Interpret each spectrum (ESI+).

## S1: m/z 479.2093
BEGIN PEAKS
91.0542 594 [C7H7+]
103.0541 255
117.0697 375
167.0853 410 [C13H11+]
181.1010 268
182.0962 608 [C13H12N+]
195.1169 157
206.0732 156
210.0912 638 [C14H12NO+]
211.1116 1642 [C15H15O+]
212.1060 350
222.1037 112
224.0836 926 [C12H15ClNO+]
238.1225 9999 [C16H16NO+]
239.1259 837
240.1018 126
250.1221 453 [C17H16NO+]
268.1328 8651 [C17H18NO2+]
269.1359 740
382.3464 837
400.3565 277
431.1876 194
432.1721 561 [C27H27ClNO2+]
449.1987 1661 [C27H30ClN2O2+]
450.2012 195
461.1978 103
479.2092 2527 [precursor]
END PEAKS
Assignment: Likely formula C28H31ClN2O3 ([M+H]+, ion C28H32ClN2O3+). Class: Benzene and substituted derivatives. Confidence 0.99. Observed at 4.2 min.

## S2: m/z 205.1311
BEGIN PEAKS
58.0235 154
67.0543 132
72.0815 143
78.9793 134
83.9332 157
84.0808 147
87.0446 148
113.9635 308
123.0439 181
131.9743 191
139.9823 1008
140.9821 184
141.9790 240
146.0602 253
147.0810 144
159.1176 248
178.1204 6772 [C9H17NNaO+]
179.1245 214
181.9507 250
188.0710 610
196.1325 166
205.1315 9999 [precursor]
END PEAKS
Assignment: Composition C10H18N2NaO+; not identified further. Confidence 0.94. Observed at 3.3 min.

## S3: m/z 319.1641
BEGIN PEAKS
106.0650 181
124.0758 464 [C7H10NO+]
126.0916 175
132.0807 230
134.0599 188
135.0678 200
136.0759 204
138.0917 124
148.0757 9189 [C9H10NO+]
149.0791 559
150.0918 162
166.0864 9999 [C9H12NO2+]
167.0899 587
176.0704 318
177.0786 104
178.0861 183
194.0813 5366 [C10H12NO3+]
195.0848 374
231.1493 431 [C14H19N2O+]
259.1439 248
273.1595 3012 [C16H21N2O2+]
274.1625 258
283.1436 196
291.1701 484 [C16H23N2O3+]
301.1542 1572 [C17H21N2O3+]
302.1573 172
319.1655 337 [precursor]
END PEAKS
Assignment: Likely formula C17H22N2O4 ([M+H]+, ion C17H23N2O4+). Confidence 0.96. Observed at 3.5 min.

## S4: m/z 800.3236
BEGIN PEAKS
56.0501 306
70.0654 5024 [C4H8N+]
72.0811 3181 [C4H10N+]
81.0698 365
84.0448 2976 [C4H6NO+]
84.0809 3330 [C5H10N+]
86.0965 9999 [C5H12N+]
87.0551 748 [C3H7N2O+]
101.0711 582 [C4H9N2O+]
102.0548 1553 [C4H8NO2+]
104.9399 399
110.0712 2087 [C5H8N3+]
120.0808 7240 [C8H10N+]
129.1021 2900 [C6H13N2O+]
136.0758 1562 [C8H10NO+]
159.0914 827 [C10H11N2+]
160.7969 382
183.1137 468
199.1797 344
221.0362 1723
231.2114 404 [C17H27+]
234.8727 439
323.6686 353
397.3213 399
602.2762 8778
603.2787 780
END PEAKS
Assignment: Likely formula C39H51N7O6S2 ([M+Na]+, ion C39H51N7NaO6S2+). Class: Carboxylic acids and derivatives. This ion alone may not settle the call. Confidence 0.91. Observed at 4.4 min.

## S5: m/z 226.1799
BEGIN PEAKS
55.0547 831 [C4H7+]
57.0704 798 [C4H9+]
67.0546 1019 [C5H7+]
69.0702 1143 [C5H9+]
71.0858 562 [C5H11+]
79.0544 537 [C6H7+]
81.0700 2727 [C6H9+]
83.0856 2531 [C6H11+]
90.9766 658
93.0698 949 [C7H9+]
95.0854 2185 [C7H11+]
97.0647 737 [C6H9O+]
97.1012 1608 [C7H13+]
100.0756 496 [C5H10NO+]
107.0855 1811 [C8H11+]
111.0804 712 [C7H11O+]
121.1012 1698 [C9H13+]
124.1121 752 [C8H14N+]
131.0856 499
138.1276 593 [C9H16N+]
162.0077 759
163.1482 3469 [C12H19+]
173.1326 954
180.1746 7240 [C12H22N+]
181.1585 1115 [C12H21O+]
198.1850 973
208.1694 709
226.1803 9999 [precursor]
END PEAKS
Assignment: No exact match. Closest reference: FA 13:1;O2 ([M+H-H2O]+ 227.1642), shifted by -0.9840 (+HN -O). That gives C13H24NO2+. Suggests O replaced by NH (such as acid to amide). The formula is firmer than the structure. Observed at 4.4 min.

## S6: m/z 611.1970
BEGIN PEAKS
57.0340 337 [C3H5O+]
69.0339 275 [C4H5O+]
70.0655 195
71.0494 3357 [C4H7O+]
72.0810 250
84.0809 193
85.0285 4008 [C4H5O2+]
86.0965 377
129.0546 1207 [C6H9O3+]
129.1022 212
147.0654 166 [C6H11O4+]
151.0754 176 [C9H11O2+]
153.0183 1521 [C7H5O4+]
171.0289 901 [C7H7O5+]
177.0547 1947 [C10H9O3+]
179.0341 530 [C9H7O4+]
195.0289 1144 [C9H7O5+]
219.0291 444 [C11H7O5+]
245.0446 378 [C13H9O5+]
263.0547 829 [C13H11O6+]
281.0652 312 [C13H13O7+]
303.0857 9999 [C16H15O6+]
304.0891 712
327.0865 168 [C18H15O6+]
345.0972 328 [C18H17O7+]
369.0965 308 [C20H17O7+]
413.1237 317 [C22H21O8+]
447.3451 213
END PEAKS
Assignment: Level 2: Hesperidin | C28H34O15 | [M+H]+ | COc1ccc(C2CC(=O)c3c(O)cc(OC4OC(COC5OC(C)C(O)C(O)C5O)C(O)C(O)C4O)cc3O2)cc1O Could also be Neohesperidin (COc1ccc(C2CC(=O)c3c(O)cc(OC4OC(CO)C(O)C(O)C4OC4OC(C)C(O)C(O)C4O)cc3O2)cc1O). Belongs to Phenylpropanoids and polyketides / Flavonoids. Observed at 3.3 min.

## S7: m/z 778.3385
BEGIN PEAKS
70.0654 1688 [C4H8N+]
72.0811 898 [C4H10N+]
84.0445 825 [C4H6NO+]
84.0808 1356 [C5H10N+]
86.0965 2423 [C5H12N+]
91.0542 751 [C7H7+]
98.0059 9999 [C4H4NS+]
100.0757 2610 [C5H10NO+]
102.0549 531 [C4H8NO2+]
116.0164 652 [C4H6NOS+]
120.0807 917 [C8H10N+]
127.0503 1188 [C5H7N2O2+]
129.1025 1283 [C6H13N2O+]
131.0855 519 [C10H11+]
136.0756 589 [C8H10NO+]
138.0367 287
156.0475 519 [C7H10NOS+]
168.0805 486
187.1077 450 [C8H15N2O3+]
197.0920 709 [C9H13N2O3+]
214.1182 702 [C9H16N3O3+]
252.1740 267
282.0910 292
351.1506 462
446.2400 280
448.2571 515
491.2692 403
606.2734 1772
END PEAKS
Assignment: Likely formula C39H51N7O6S2 ([M+H]+, ion C39H52N7O6S2+). Class: Carboxylic acids and derivatives. Confidence 0.96. Observed at 4.4 min.
Possible structures for C39H51N7O6S2 [M+H]+ (probability): 9% CC(C)(O)c1nc(CNC(=O)NC(CCN2CCOCC2)C(=O)NC(CCC(Cc2ccccc2)NC(=O)OCc2cncs2)Cc2ccccc2)cs1 (in silico) | 3% CN(Cc1csc(C(C)(C)O)n1)C(=O)NC(CCN1CCOCC1)C(=O)NC(CCC(NC(=O)OCc1cncs1)c1ccccc1)Cc1ccccc1 (in silico) | 88% something else

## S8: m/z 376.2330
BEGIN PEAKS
69.0702 361
70.0655 471
84.0808 352
86.0965 702
87.0443 428 [C4H7O2+]
89.0597 6957 [C4H9O2+]
91.0542 422 [C7H7+]
93.0701 1557 [C7H9+]
95.0491 518 [C6H7O+]
104.0341 176
112.0755 202
119.0489 200
121.0648 9999 [C8H9O+]
122.0683 391
130.0863 410
133.0860 4170 [C6H13O3+]
139.0750 160
144.1019 2527
147.0805 622 [C10H11O+]
165.0910 5107 [C10H13O2+]
168.0809 3122 [C12H10N+]
169.0849 215
174.0761 560 [C7H12NO4+]
177.1123 882 [C8H17O4+]
184.0752 430 [C12H10NO+]
209.1173 1537
359.0793 446
359.2068 2355 [C18H31O7+]
END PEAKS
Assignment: Composition C18H34NO7+; not identified further. Class: Phenol ethers. Confidence 1.00. Observed at 3.9 min.

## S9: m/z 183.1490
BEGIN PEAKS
57.0703 1099 [C4H9+]
72.0810 9999 [C4H10N+]
73.0843 244
83.0493 128
85.0649 178
100.0757 1166 [C5H10NO+]
113.9637 184
156.1384 1040 [C9H18NO+]
183.1493 143 [precursor]
END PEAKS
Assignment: Composition C10H19N2O+; not identified further. Confidence 1.00. Observed at 3.3 min.

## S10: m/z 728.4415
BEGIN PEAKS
70.0654 1124
72.0810 724
73.0650 212
84.0444 594
84.0808 940
86.0965 2622
87.0441 1937 [C4H7O2+]
89.0597 7441 [C4H9O2+]
91.0544 735 [C7H7+]
93.0698 1943 [C7H9+]
95.0491 485 [C6H7O+]
101.0711 191
102.0549 367
103.0538 214
110.0713 384
117.0908 375
120.0807 773
121.0648 9999 [C8H9O+]
122.0680 193
129.1020 715
131.0702 467 [C6H11O3+]
133.0859 4597 [C6H13O3+]
136.0754 215
147.0804 717 [C10H11O+]
165.0911 3659 [C10H13O2+]
177.1122 953 [C8H17O4+]
209.1167 1167 [C12H17O3+]
447.3468 388
END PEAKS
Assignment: Composition C34H66NO15+; not identified further. Class: Phenol ethers. Confidence 0.96. Observed at 4.4 min.

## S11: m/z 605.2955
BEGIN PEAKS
70.0655 660 [C4H8N+]
72.0810 680 [C4H10N+]
84.0443 222
84.0808 868 [C5H10N+]
86.0965 1698 [C5H12N+]
110.0713 274
120.0809 699 [C8H10N+]
129.1022 705 [C6H13N2O+]
136.0761 204
148.0762 198
166.0861 1203 [C9H12NO2+]
168.0816 284
180.1017 2081 [C10H14NO2+]
271.1436 507 [C16H19N2O2+]
273.1221 292
285.1219 203
287.1394 212
289.1539 575 [C16H21N2O3+]
299.1382 9999 [C17H19N2O3+]
300.1422 1907
301.1541 3986 [C17H21N2O3+]
303.1703 487 [C17H23N2O3+]
317.1492 229
452.2174 1410 [C25H30N3O5+]
462.2015 1656 [C26H28N3O5+]
480.2123 4489 [C26H30N3O6+]
481.2202 884
587.2881 1379 [C33H39N4O6+]
END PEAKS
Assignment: Likely formula C33H40N4O7 ([M+H]+, ion C33H41N4O7+). Class: Tetrapyrroles and derivatives. Confidence 0.92. Observed at 4.4 min.

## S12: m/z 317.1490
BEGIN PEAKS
70.0654 231
84.0809 344
85.0285 244
86.0963 341
88.0392 217
91.0542 313
120.0808 251
122.0599 220
132.0810 361
134.0596 342
135.0682 212
136.0758 2107 [C8H10NO+]
138.0374 347
148.0757 7167 [C9H10NO+]
149.0804 229
166.0863 8080 [C9H12NO2+]
167.0894 282
169.0790 281
174.0913 1166 [C11H12NO+]
176.0705 634 [C10H10NO2+]
194.0812 9999 [C10H12NO3+]
195.0845 741
229.1335 827 [C14H17N2O+]
257.1291 413 [C15H17N2O2+]
271.1439 2082 [C16H19N2O2+]
289.1535 289
299.1385 1483 [C17H19N2O3+]
317.1482 267 [precursor]
END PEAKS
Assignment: Likely formula C17H20N2O4 ([M+H]+, ion C17H21N2O4+). Confidence 0.85. Observed at 3.6 min.
Possible structures for C17H20N2O4 [M+H]+ (probability): 13% Cc1c(C=O)[nH]c(Cc2[nH]c(C=O)c(C)c2CCC(=O)O)c1C (in silico) | 3% Cc1c(C=O)[nH]c(Cc2[nH]c(C=O)c(CCC(=O)O)c2C)c1C (in silico) | 84% something else

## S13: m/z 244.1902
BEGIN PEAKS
55.0547 190
57.0703 189
67.0546 254
69.0702 295
81.0700 824 [C6H9+]
83.0856 795 [C6H11+]
93.0698 287
95.0855 704 [C7H11+]
97.0648 252
97.1012 533 [C7H13+]
100.0757 168
107.0855 613 [C8H11+]
109.1012 184
111.0803 251
114.0913 207
121.1012 517 [C9H13+]
124.1121 269
125.0960 171
131.0855 170
135.1168 169
163.1481 1461 [C12H19+]
173.1326 436 [C13H17+]
180.1747 2827 [C12H22N+]
181.1587 585 [C12H21O+]
198.1852 560 [C12H24NO+]
208.1694 532 [C13H22NO+]
226.1803 9999 [C13H24NO2+]
227.1835 662
END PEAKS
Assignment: Likely formula C13H25NO3 ([M+H]+, ion C13H26NO3+). Class: Fatty Acyls. Confidence 0.99. Observed at 4.4 min.
Possible structures for C13H25NO3 [M+H]+ (probability): 21% 13-amino-13-oxotridecanoic acid, NC(=O)CCCCCCCCCCCC(=O)O (in silico) | 79% something else

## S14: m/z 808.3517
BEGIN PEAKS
56.0500 314
70.0654 1079 [C4H8N+]
72.0810 1044 [C4H10N+]
84.0445 478 [C4H6NO+]
84.0809 884 [C5H10N+]
86.0965 2086 [C5H12N+]
91.0542 428 [C7H7+]
98.0059 9999 [C4H4NS+]
100.0757 3654 [C5H10NO+]
110.0713 435 [C5H8N3+]
116.0167 318
117.0701 338
120.0807 860 [C8H10N+]
127.0499 820 [C5H7N2O2+]
129.1020 935 [C6H13N2O+]
136.0760 413 [C8H10NO+]
146.0965 275
158.0967 274
187.0897 382
197.0921 1411 [C9H13N2O3+]
214.1189 1356 [C9H16N3O3+]
250.1588 887
347.1584 549
505.2453 340
560.2684 341
604.2573 511
622.2708 1432
623.2697 256
END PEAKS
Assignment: Likely formula C40H53N7O7S2 ([M+H]+, ion C40H54N7O7S2+). Class: Carboxylic acids and derivatives. Confidence 0.96. Observed at 4.1 min.
Possible structures for C40H53N7O7S2 [M+H]+ (probability): 12% CN(Cc1csc(C(C)(C)O)n1)C(=O)NC(CCN1CCOCC1)C(=O)NC(Cc1ccccc1)CC(O)C(Cc1ccccc1)NC(=O)OCc1cncs1 (in silico) | 88% something else

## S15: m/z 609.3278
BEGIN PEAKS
70.0655 3134 [C4H8N+]
72.0810 2866 [C4H10N+]
84.0445 1310 [C4H6NO+]
84.0809 3122 [C5H10N+]
86.0965 6298 [C5H12N+]
102.0550 583 [C4H8NO2+]
110.0712 1323 [C5H8N3+]
120.0809 1847 [C8H10N+]
129.1022 3222 [C6H13N2O+]
136.0756 1289 [C8H10NO+]
166.0864 1382 [C9H12NO2+]
180.1022 851 [C10H14NO2+]
271.1436 748 [C16H19N2O2+]
287.1377 634 [C16H19N2O3+]
299.1383 3593 [C17H19N2O3+]
301.1544 826 [C17H21N2O3+]
331.1654 2546 [C18H23N2O4+]
343.1656 2058 [C19H23N2O4+]
344.1725 1871 [C19H24N2O4+•]
359.1603 9545 [C19H23N2O5+]
360.1660 3586
456.2467 583
466.2339 9999 [C26H32N3O5+]
467.2395 3527
468.2489 1950 [C26H34N3O5+]
484.2448 1249 [C26H34N3O6+]
485.2512 2378
591.3183 2602 [C33H43N4O6+]
END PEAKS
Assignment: Likely formula C33H44N4O7 ([M+H]+, ion C33H45N4O7+). Class: Tetrapyrroles and derivatives. Confidence 0.94. Observed at 3.7 min.

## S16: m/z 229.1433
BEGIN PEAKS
55.0548 199
57.0340 1297 [C3H5O+]
57.0702 187
59.0496 203
67.0545 5742 [C5H7+]
70.0654 685
71.0492 261
81.0698 977 [C6H9+]
83.0856 498 [C6H11+]
85.0648 237
91.0541 318
93.0699 267
95.0855 586 [C7H11+]
98.9842 1132
103.0388 298
109.1012 9999 [C8H13+]
110.1041 293
111.0803 310
119.0854 595 [C9H11+]
124.0754 528
127.0158 1103
137.0959 319
155.0466 1047
155.1065 1147 [C9H15O2+]
173.1172 3061 [C9H17O3+]
183.0775 693
206.0758 312
229.1428 5727 [precursor]
END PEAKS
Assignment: Likely formula C12H20O4 ([M+H]+, ion C12H21O4+). Confidence 0.93. Observed at 3.2 min.

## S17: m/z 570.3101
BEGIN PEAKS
70.0654 4768 [C4H8N+]
72.0813 1616 [C4H10N+]
84.0447 777 [C4H6NO+]
84.0807 2573 [C5H10N+]
86.0964 3845 [C5H12N+]
100.0756 529 [C5H10NO+]
120.0812 1957 [C8H10N+]
121.0651 1561 [C8H9O+]
129.1019 2510
145.1012 540 [C11H13+]
161.0966 632 [C11H13O+]
161.1326 2905 [C12H17+]
168.0816 571 [C12H10N+]
255.2105 5351 [C19H27+]
322.1643 556 [C17H24NO5+]
353.1774 2849 [C19H29O4S+]
365.2862 1725 [C23H41OS+]
394.3098 1880 [C27H40NO+]
412.3208 9999 [C27H42NO2+]
413.3228 1222
430.3326 1692 [C27H44NO3+]
454.3341 519 [C26H48NO3S+]
463.2543 1339 [C25H37NO7+•]
472.3462 1410
492.2790 538 [C27H42NO5S+]
510.2880 6782 [C27H44NO6S+]
511.2943 717
570.3097 5693 [precursor]
END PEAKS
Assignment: Likely formula C29H47NO8S ([M+H]+, ion C29H48NO8S+). Class: Steroids and steroid derivatives. Confidence 0.91. Observed at 4.2 min.

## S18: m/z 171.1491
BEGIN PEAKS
55.0547 730 [C4H7+]
72.0446 5024 [C3H6NO+]
83.0856 1395 [C6H11+]
87.0441 194
88.9526 3501
89.0709 7904 [C3H9N2O+]
89.9398 502
93.0699 199
97.0076 781
106.9635 473
107.0852 246
107.9504 245
120.0235 588
124.9737 562
125.0962 263
125.9608 810
126.0912 189
130.0075 528
130.9664 1728
135.1170 192
137.0961 266
140.0527 1651
147.9900 273
148.0186 997
148.9769 4382
153.0912 233
154.1222 1638 [C9H16NO+]
171.1492 9999 [precursor]
END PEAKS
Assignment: Composition C9H19N2O+; not identified further. Confidence 0.96. Observed at 4.2 min.
Possible structures for C9H18N2O [M+H]+ (probability): 37% 3-Cyclohexyl-1,1-dimethylurea, CN(C)C(=O)NC1CCCCC1 | 63% something else

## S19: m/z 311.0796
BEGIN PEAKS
65.0389 118 [C5H5+]
68.0498 120
92.0495 2066 [C6H6N+]
93.0577 78
108.0444 3203 [C6H6NO+]
109.0477 77
110.0601 202 [C6H8NO+]
127.0503 220 [C5H7N2O2+]
154.0612 294 [C6H8N3O2+]
155.0689 496
156.0114 6459 [C6H6NO2S+]
156.0769 7309 [C6H10N3O2+]
157.0150 173
157.0807 230
173.0583 290
218.0232 1170 [C6H8N3O4S+]
230.0797 301
236.0333 97
245.1032 1795 [C12H13N4O2+]
246.1067 113
311.0803 9999 [precursor]
END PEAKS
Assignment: Neutral formula C12H14N4O4S ([M+H]+); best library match Sulfadimethoxine, SMILES c1cc(N)ccc1S(=O)(=O)Nc1cc(OC)nc(OC)n1. The spectrum does not separate it from Sulfadoxine (COc1ncnc(NS(=O)(=O)c2ccc(N)cc2)c1OC). (Benzenoids / Benzene and substituted derivatives). Observed at 3.6 min.

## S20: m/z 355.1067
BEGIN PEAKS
57.0702 234
72.0446 281
98.0055 267
106.0650 307
108.0448 122
144.1018 198
145.0762 202
156.0111 420 [C6H6NO2S+]
161.0707 269
167.0271 254
168.0793 863 [C4H14N3O2S+]
174.1026 366
186.0663 494 [C10H8N3O+]
187.0743 287
200.0821 756 [C11H10N3O+]
225.0777 166
227.0933 194
229.0715 423 [C11H9N4O2+]
242.0932 364
243.0875 1781 [C12H11N4O2+]
244.0952 2007 [C12H12N4O2+•]
257.1032 1590 [C13H13N4O2+]
259.1187 9540 [C13H15N4O2+]
260.1222 705
294.2422 182
305.0697 9999 [C13H13N4O3S+]
306.0724 710
323.0814 859 [C13H15N4O4S+]
END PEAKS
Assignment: Likely formula C14H18N4O5S ([M+H]+, ion C14H19N4O5S+). Confidence 0.97. Observed at 4.1 min.

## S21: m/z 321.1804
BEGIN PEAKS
55.0547 677 [C4H7+]
83.0856 1765 [C6H11+]
108.0808 5522 [C7H10N+]
109.0837 177
126.0914 4367 [C7H12NO+]
127.0950 146
134.0964 413 [C9H12N+]
136.0757 1763 [C8H10NO+]
150.0914 7870 [C9H12NO+]
151.0949 389
168.1020 9999 [C9H14NO2+]
169.1054 496
178.0862 6401 [C10H12NO2+]
179.0900 312
196.0968 3059 [C10H14NO3+]
197.1004 126
233.1649 657 [C14H21N2O+]
261.1594 428 [C15H21N2O2+]
275.1750 3833 [C16H23N2O2+]
276.1791 267
285.1591 443 [C17H21N2O2+]
293.1853 922 [C16H25N2O3+]
294.1882 102
303.1696 3349 [C17H23N2O3+]
304.1733 318
321.1810 1062 [precursor]
END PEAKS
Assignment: Likely formula C17H24N2O4 ([M+H]+, ion C17H25N2O4+). Confidence 0.92. Observed at 3.7 min.

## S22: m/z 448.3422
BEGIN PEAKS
70.0654 262
72.0810 182
81.0336 139
84.0808 240
86.0965 496 [C5H12N+]
89.0596 299
98.0059 981
100.0754 236
121.0648 207
128.0706 1276 [C6H10NO2+]
129.1023 147
133.0860 220
140.0528 139
161.1326 313
165.0912 179
171.0951 186
255.2104 193
273.2211 372
429.3202 230
430.3316 9999 [C27H44NO3+]
431.3351 1433
448.3409 351 [precursor]
END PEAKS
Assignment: Composition C27H46NO4+; not identified further. Class: Steroids and steroid derivatives. Confidence 1.00. Observed at 4.0 min.

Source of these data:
Sample origin: Homo sapiens
Mass spectrometer: Q Exactive
Preparation in this study: Fecal samples (200 mg in 1 ml) extracted and analysed by C18 reversed-phase UHPLC on a Thermo Q Exactive in positive mode.
Sample: method: C18 RP UHPLC positive, Q Exactive; material: stool; treatment: stored in buffer
Title: Neurogerm Core buffer-stored samples.
